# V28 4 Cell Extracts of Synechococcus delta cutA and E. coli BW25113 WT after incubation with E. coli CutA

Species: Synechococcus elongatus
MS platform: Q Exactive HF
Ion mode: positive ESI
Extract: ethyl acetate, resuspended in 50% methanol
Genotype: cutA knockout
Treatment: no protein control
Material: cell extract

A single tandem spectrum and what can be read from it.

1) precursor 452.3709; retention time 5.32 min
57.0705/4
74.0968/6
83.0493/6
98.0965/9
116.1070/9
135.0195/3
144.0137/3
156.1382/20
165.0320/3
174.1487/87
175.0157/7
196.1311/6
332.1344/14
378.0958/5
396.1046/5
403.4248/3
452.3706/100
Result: Ion C25H51NNaO4+, likely [M+Na]+ of C25H51NO4; structure open. Class: Fatty Acyls. Another ion of the same compound would help confirm this. (p = 0.91).
Peak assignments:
  452.3706 C25H51NNaO4+ precursor
  196.1311 C9H19NNaO2+
  174.1487 C9H20NO2+
  156.1382 C9H18NO+
  116.1070 C6H14NO+
  98.0965 C6H12N+
  83.0493 C5H7O+
  74.0968 C4H12N+
  57.0705 C4H9+
